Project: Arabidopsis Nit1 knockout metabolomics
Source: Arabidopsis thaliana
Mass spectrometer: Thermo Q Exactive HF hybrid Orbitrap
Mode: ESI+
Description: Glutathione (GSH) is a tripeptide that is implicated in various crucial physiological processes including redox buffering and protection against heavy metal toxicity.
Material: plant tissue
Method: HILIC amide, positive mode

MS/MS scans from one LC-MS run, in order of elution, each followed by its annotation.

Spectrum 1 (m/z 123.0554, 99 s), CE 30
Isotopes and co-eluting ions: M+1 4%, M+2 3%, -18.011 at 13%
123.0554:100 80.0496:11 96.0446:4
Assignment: Best structure, with high confidence: Nicotinamide, NC(=O)c1cccnc1 (C6H6N2O, [M+H]+). Likely class: Pyridines and derivatives.
Assigned peaks: m/z 123.0554 precursor; m/z 96.0446 C5H6NO+ (HCN lost); m/z 80.0496 C5H6N+ (HNCO lost)
Ranked candidates for C6H6N2O [M+H]+: Nicotinamide, NC(=O)c1cccnc1, p=0.93; Isonicotinamide, NC(=O)c1ccncc1, p=0.04; other, p=0.03

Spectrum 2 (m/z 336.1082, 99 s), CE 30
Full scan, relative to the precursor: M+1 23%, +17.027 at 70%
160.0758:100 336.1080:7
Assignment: Composition C16H18NO7+; not identified further.
Assigned peaks: m/z 336.1080 precursor; m/z 160.0758 C10H10NO+ (C6H8O6 lost)

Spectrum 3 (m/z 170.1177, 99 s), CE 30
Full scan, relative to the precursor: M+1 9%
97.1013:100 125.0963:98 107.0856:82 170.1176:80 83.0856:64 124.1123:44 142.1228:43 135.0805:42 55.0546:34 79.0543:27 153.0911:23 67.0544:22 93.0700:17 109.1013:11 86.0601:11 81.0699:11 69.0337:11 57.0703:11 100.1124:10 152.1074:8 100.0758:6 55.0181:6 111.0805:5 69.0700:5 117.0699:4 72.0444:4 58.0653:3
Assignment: Composition C9H16NO2+; not identified further.
Assigned peaks: m/z 170.1176 precursor; m/z 153.0911 C9H13O2+ (NH3 lost); m/z 152.1074 C9H14NO+ (H2O lost); m/z 142.1228 C8H16NO+ (CO lost); m/z 135.0805 C9H11O+ (H2O + NH3 lost); m/z 125.0963 C8H13O+ (CH3NO lost); m/z 124.1123 C8H14N+ (CH2O2 lost); m/z 111.0805 C7H11O+ (C2H5NO lost); m/z 109.1013 C8H13+ (CH3NO2 lost); m/z 107.0856 C8H11+ (CH5NO2 lost); m/z 100.1124 C6H14N+ (C3H2O2 lost); m/z 100.0758 C5H10NO+ (C4H6O lost); m/z 97.1013 C7H13+ (C2H3NO2 lost); m/z 93.0700 C7H9+ (C2H7NO2 lost); m/z 86.0601 C4H8NO+ (C5H8O lost); m/z 83.0856 C6H11+ (C3H5NO2 lost); m/z 81.0699 C6H9+ (C3H7NO2 lost); m/z 79.0543 C6H7+ (C3H9NO2 lost); m/z 69.0700 C5H9+ (C4H7NO2 lost); m/z 69.0337 C4H5O+ (C5H11NO lost); m/z 67.0544 C5H7+ (C4H9NO2 lost); m/z 57.0703 C4H9+ (C5H7NO2 lost); m/z 55.0546 C4H7+ (C5H9NO2 lost); m/z 55.0181 C3H3O+ (C6H13NO lost)

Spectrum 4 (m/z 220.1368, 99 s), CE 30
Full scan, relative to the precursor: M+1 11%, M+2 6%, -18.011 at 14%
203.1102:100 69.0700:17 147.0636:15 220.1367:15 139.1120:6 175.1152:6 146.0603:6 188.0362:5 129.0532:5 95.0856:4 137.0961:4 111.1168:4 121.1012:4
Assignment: Composition C10H22NO2S+; not identified further.
Assigned peaks: m/z 220.1367 precursor; m/z 203.1102 C10H19O2S+ (NH3 lost); m/z 175.1152 C9H19OS+ (CH3NO lost); m/z 139.1120 C9H15O+ (CH7NOS lost); m/z 137.0961 C9H13O+ (CH9NOS lost); m/z 95.0856 C7H11+ (C3H11NO2S lost); m/z 69.0700 C5H9+ (C5H13NO2S lost)

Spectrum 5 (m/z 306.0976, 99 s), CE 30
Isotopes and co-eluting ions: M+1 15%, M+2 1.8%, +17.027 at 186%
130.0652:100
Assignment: Composition C15H16NO6+; not identified further. Another ion of the same compound would help confirm this.
Assigned peaks: m/z 130.0652 C9H8N+ (C6H8O6 lost)

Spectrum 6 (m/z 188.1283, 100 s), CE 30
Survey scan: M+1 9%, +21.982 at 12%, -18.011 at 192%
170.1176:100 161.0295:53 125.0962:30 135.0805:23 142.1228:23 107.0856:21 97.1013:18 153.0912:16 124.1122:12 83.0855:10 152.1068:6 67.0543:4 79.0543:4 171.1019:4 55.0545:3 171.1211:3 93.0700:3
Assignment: Likely formula C9H17NO3 ([M+H]+, ion C9H18NO3+). Likely class: Fatty Acyls.
Assigned peaks: m/z 170.1176 C9H16NO2+ (H2O lost); m/z 153.0912 C9H13O2+ (H2O + NH3 lost); m/z 152.1068 C9H14NO+ (2 H2O lost); m/z 142.1228 C8H16NO+ (CH2O2 lost); m/z 135.0805 C9H11O+ (2 H2O + NH3 lost); m/z 125.0962 C8H13O+ (CH5NO2 lost); m/z 124.1122 C8H14N+ (CH2O2 + H2O lost); m/z 107.0856 C8H11+ (CH7NO3 lost); m/z 97.1013 C7H13+ (C2H5NO3 lost); m/z 83.0855 C6H11+ (C3H7NO3 lost); m/z 67.0543 C5H7+ (C4H11NO3 lost)
Ranked candidates for C9H17NO3 [M+H]+: 9-amino-9-oxononanoic acid, NC(=O)CCCCCCCC(=O)O, p=0.35; 8-amino-7-oxononanoic acid, CC(N)C(=O)CCCCCC(=O)O, p=0.07; 8-amino-2-methyl-8-oxooctanoic acid, CC(CCCCCC(N)=O)C(=O)O, p=0.05; other, p=0.53

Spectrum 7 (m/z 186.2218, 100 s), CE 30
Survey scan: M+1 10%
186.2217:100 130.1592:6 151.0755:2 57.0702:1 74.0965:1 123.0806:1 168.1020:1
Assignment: Composition C12H28N+; not identified further. Likely class: Organonitrogen compounds.
Assigned peaks: m/z 186.2217 precursor; m/z 130.1592 C8H20N+ (C4H8 lost); m/z 74.0965 C4H12N+ (C8H16 lost); m/z 57.0702 C4H9+ (C8H19N lost)

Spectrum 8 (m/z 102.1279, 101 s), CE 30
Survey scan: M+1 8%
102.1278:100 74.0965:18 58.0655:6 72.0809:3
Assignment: Likely formula C6H15N ([M+H]+, ion C6H16N+). Likely class: Organonitrogen compounds.
Assigned peaks: m/z 102.1278 precursor; m/z 74.0965 C4H12N+ (C2H4 lost); m/z 72.0809 C4H10N+ (C2H6 lost); m/z 58.0655 C3H8N+ (C3H8 lost)
Ranked candidates for C6H15N [M+H]+: Triethylamine, CCN(CC)CC, p=0.45; other, p=0.55

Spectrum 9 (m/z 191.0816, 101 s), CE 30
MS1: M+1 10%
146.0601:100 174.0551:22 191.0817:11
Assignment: Composition C10H11N2O2+; not identified further.
Assigned peaks: m/z 191.0817 precursor; m/z 174.0551 C10H8NO2+ (NH3 lost); m/z 146.0601 C9H8NO+ (CH3NO lost)

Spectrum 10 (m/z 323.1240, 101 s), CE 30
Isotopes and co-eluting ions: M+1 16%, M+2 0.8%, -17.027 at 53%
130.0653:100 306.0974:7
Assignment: Composition C15H19N2O6+; not identified further.
Assigned peaks: m/z 306.0974 C15H16NO6+ (NH3 lost); m/z 130.0653 C9H8N+ (C6H11NO6 lost)
Ranked candidates for C15H15NO6 [M+NH4]+: O=C1OC2C(O)COC2(O)C1(O)Cc1c[nH]c2ccccc12, p=0.18; O=C1OC2C(O)COC2(OCc2c[nH]c3ccccc23)C1O, p=0.06; other, p=0.76

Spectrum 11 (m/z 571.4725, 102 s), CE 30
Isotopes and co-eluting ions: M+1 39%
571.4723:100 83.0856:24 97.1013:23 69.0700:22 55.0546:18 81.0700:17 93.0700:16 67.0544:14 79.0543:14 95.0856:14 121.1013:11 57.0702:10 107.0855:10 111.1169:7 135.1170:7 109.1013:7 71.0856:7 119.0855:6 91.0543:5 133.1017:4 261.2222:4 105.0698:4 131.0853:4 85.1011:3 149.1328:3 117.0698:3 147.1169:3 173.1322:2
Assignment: Composition C37H63O4+; not identified further. Likely class: Glycerolipids.
Assigned peaks: m/z 571.4723 precursor; m/z 261.2222 C18H29O+; m/z 173.1322 C13H17+; m/z 149.1328 C11H17+; m/z 147.1169 C11H15+; m/z 135.1170 C10H15+; m/z 133.1017 C10H13+; m/z 131.0853 C10H11+; m/z 121.1013 C9H13+; m/z 119.0855 C9H11+; m/z 117.0698 C9H9+; m/z 111.1169 C8H15+; m/z 109.1013 C8H13+; m/z 107.0855 C8H11+; m/z 105.0698 C8H9+; m/z 97.1013 C7H13+; m/z 95.0856 C7H11+; m/z 93.0700 C7H9+; m/z 91.0543 C7H7+; m/z 85.1011 C6H13+; m/z 83.0856 C6H11+; m/z 81.0700 C6H9+; m/z 79.0543 C6H7+; m/z 71.0856 C5H11+; m/z 69.0700 C5H9+; m/z 67.0544 C5H7+; m/z 57.0702 C4H9+; m/z 55.0546 C4H7+

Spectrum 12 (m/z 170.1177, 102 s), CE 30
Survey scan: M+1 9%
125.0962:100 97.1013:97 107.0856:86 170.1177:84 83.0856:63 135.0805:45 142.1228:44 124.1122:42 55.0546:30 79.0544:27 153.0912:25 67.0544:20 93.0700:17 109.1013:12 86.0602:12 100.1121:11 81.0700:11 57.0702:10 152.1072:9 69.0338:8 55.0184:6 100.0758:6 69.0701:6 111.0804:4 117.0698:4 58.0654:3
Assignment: Composition C9H16NO2+; not identified further.
Assigned peaks: m/z 170.1177 precursor; m/z 153.0912 C9H13O2+ (NH3 lost); m/z 152.1072 C9H14NO+ (H2O lost); m/z 142.1228 C8H16NO+ (CO lost); m/z 135.0805 C9H11O+ (H2O + NH3 lost); m/z 125.0962 C8H13O+ (CH3NO lost); m/z 124.1122 C8H14N+ (CH2O2 lost); m/z 111.0804 C7H11O+ (C2H5NO lost); m/z 109.1013 C8H13+ (CH3NO2 lost); m/z 107.0856 C8H11+ (CH5NO2 lost); m/z 100.1121 C6H14N+ (C3H2O2 lost); m/z 100.0758 C5H10NO+ (C4H6O lost); m/z 97.1013 C7H13+ (C2H3NO2 lost); m/z 93.0700 C7H9+ (C2H7NO2 lost); m/z 86.0602 C4H8NO+ (C5H8O lost); m/z 83.0856 C6H11+ (C3H5NO2 lost); m/z 81.0700 C6H9+ (C3H7NO2 lost); m/z 79.0544 C6H7+ (C3H9NO2 lost); m/z 69.0701 C5H9+ (C4H7NO2 lost); m/z 69.0338 C4H5O+ (C5H11NO lost); m/z 67.0544 C5H7+ (C4H9NO2 lost); m/z 57.0702 C4H9+ (C5H7NO2 lost); m/z 55.0546 C4H7+ (C5H9NO2 lost); m/z 55.0184 C3H3O+ (C6H13NO lost)

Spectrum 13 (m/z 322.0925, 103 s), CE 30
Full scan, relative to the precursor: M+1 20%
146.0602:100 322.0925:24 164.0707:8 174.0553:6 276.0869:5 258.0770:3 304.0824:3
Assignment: Composition C15H16NO7+; not identified further.
Assigned peaks: m/z 322.0925 precursor; m/z 276.0869 C14H14NO5+ (CH2O2 lost); m/z 174.0553 C10H8NO2+ (C5H8O5 lost); m/z 164.0707 C9H10NO2+ (C6H6O5 lost); m/z 146.0602 C9H8NO+ (C6H8O6 lost)
Ranked candidates: O=C1OC2C(O)COC2(O)C1(O)Cc1c[nH]c2cccc(O)c12 as [M+H]+ (in silico), p=0.08; O=C(OC1=C(CO)N=C2C=CC=CC21)C1OC(O)(CO)C(O)C1O as [M+H-H2O]+, p=0.03; other, p=0.89

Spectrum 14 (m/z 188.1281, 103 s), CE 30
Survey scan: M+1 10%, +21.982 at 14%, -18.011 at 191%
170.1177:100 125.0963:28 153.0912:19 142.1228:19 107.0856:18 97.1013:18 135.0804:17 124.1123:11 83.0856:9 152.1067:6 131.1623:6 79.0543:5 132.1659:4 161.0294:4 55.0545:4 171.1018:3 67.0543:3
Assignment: Likely formula C9H17NO3 ([M+H]+, ion C9H18NO3+). Likely class: Fatty Acyls.
Assigned peaks: m/z 170.1177 C9H16NO2+ (H2O lost); m/z 153.0912 C9H13O2+ (H2O + NH3 lost); m/z 152.1067 C9H14NO+ (2 H2O lost); m/z 142.1228 C8H16NO+ (CH2O2 lost); m/z 135.0804 C9H11O+ (2 H2O + NH3 lost); m/z 125.0963 C8H13O+ (CH5NO2 lost); m/z 124.1123 C8H14N+ (CH2O2 + H2O lost); m/z 107.0856 C8H11+ (CH7NO3 lost); m/z 97.1013 C7H13+ (C2H5NO3 lost); m/z 83.0856 C6H11+ (C3H7NO3 lost); m/z 79.0543 C6H7+ (C3H11NO3 lost)
Ranked candidates for C9H17NO3 [M+H]+: 9-amino-9-oxononanoic acid, NC(=O)CCCCCCCC(=O)O, p=0.35; 8-amino-7-oxononanoic acid, CC(N)C(=O)CCCCCC(=O)O, p=0.07; 8-amino-2-methyl-8-oxooctanoic acid, CC(CCCCCC(N)=O)C(=O)O, p=0.05; other, p=0.53

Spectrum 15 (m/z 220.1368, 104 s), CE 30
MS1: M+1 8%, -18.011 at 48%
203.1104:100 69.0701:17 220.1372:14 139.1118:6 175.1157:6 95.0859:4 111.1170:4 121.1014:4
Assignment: Composition C10H22NO2S+; not identified further.
Assigned peaks: m/z 220.1372 precursor; m/z 203.1104 C10H19O2S+ (NH3 lost); m/z 175.1157 C9H19OS+ (CH3NO lost); m/z 139.1118 C9H15O+ (CH7NOS lost); m/z 111.1170 C8H15+ (C2H7NO2S lost); m/z 95.0859 C7H11+ (C3H11NO2S lost); m/z 69.0701 C5H9+ (C5H13NO2S lost)

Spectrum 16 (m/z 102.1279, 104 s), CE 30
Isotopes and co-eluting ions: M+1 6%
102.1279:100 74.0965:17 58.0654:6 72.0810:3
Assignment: Likely formula C6H15N ([M+H]+, ion C6H16N+). Likely class: Organonitrogen compounds.
Assigned peaks: m/z 102.1279 precursor; m/z 74.0965 C4H12N+ (C2H4 lost); m/z 72.0810 C4H10N+ (C2H6 lost); m/z 58.0654 C3H8N+ (C3H8 lost)
Ranked candidates for C6H15N [M+H]+: Triethylamine, CCN(CC)CC, p=0.45; other, p=0.55

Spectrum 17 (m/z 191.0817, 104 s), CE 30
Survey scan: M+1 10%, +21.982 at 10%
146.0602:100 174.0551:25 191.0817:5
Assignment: Composition C10H11N2O2+; not identified further.
Assigned peaks: m/z 191.0817 precursor; m/z 174.0551 C10H8NO2+ (NH3 lost); m/z 146.0602 C9H8NO+ (CH3NO lost)

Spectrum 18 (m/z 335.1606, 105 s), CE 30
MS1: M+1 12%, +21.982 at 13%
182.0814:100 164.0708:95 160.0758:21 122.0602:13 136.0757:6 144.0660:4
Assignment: Composition C17H23N2O5+; not identified further.
Assigned peaks: m/z 182.0814 C9H12NO3+ (C8H11NO2 lost); m/z 164.0708 C9H10NO2+ (C8H13NO3 lost); m/z 160.0758 C10H10NO+ (C7H13NO4 lost); m/z 144.0660 C6H10NO3+ (C11H13NO2 lost); m/z 136.0757 C8H10NO+ (C9H13NO4 lost); m/z 122.0602 C7H8NO+
Ranked candidates for C17H22N2O5 [M+H]+: CC(=O)c1c(C)[nH]c(C(=O)N2CC3COCCC3(C(=O)O)C2)c1C, p=0.34; other, p=0.66

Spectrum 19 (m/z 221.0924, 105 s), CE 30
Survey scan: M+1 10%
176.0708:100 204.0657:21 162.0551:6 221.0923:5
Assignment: Likely formula C11H12N2O3 ([M+H]+, ion C11H13N2O3+).
Assigned peaks: m/z 221.0923 precursor; m/z 204.0657 C11H10NO3+ (NH3 lost); m/z 176.0708 C10H10NO2+ (CH3NO lost); m/z 162.0551 C9H8NO2+ (C2H5NO lost)
Ranked candidates for C11H12N2O3 [M+H]+: 5-hydroxy-l-tryptophan, NC(Cc1c[nH]c2ccc(O)cc12)C(=O)O, p=0.24; 2-(5-methoxy-2-oxo-1,3-dihydroindol-3-yl)acetamide, COc1ccc2c(c1)C(CC(N)=O)C(=O)N2, p=0.05; 2-(6-hydroxy-5-methoxy-1H-indol-3-yl)acetamide, COc1cc2c(CC(N)=O)c[nH]c2cc1O, p=0.05; other, p=0.66

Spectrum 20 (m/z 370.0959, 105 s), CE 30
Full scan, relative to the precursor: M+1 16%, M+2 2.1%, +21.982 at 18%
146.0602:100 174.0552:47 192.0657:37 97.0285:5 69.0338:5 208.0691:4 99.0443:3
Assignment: Likely formula C16H19NO7S ([M+H]+, ion C16H20NO7S+).
Assigned peaks: m/z 192.0657 C10H10NO3+ (C6H10O4S lost); m/z 174.0552 C10H8NO2+ (C6H12O5S lost); m/z 146.0602 C9H8NO+; m/z 97.0285 C5H5O2+; m/z 69.0338 C4H5O+

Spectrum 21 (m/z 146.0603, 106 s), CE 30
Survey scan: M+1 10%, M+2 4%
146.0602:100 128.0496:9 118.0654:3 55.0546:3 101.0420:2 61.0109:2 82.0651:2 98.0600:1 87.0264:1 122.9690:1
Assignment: Composition C9H8NO+; not identified further.
Assigned peaks: m/z 146.0602 precursor; m/z 128.0496 C9H6N+ (H2O lost); m/z 118.0654 C8H8N+ (CO lost)

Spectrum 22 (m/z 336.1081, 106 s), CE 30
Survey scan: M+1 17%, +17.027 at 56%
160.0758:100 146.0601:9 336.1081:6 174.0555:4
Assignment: Composition C16H18NO7+; not identified further.
Assigned peaks: m/z 336.1081 precursor; m/z 160.0758 C10H10NO+ (C6H8O6 lost); m/z 146.0601 C9H8NO+ (C7H10O6 lost)
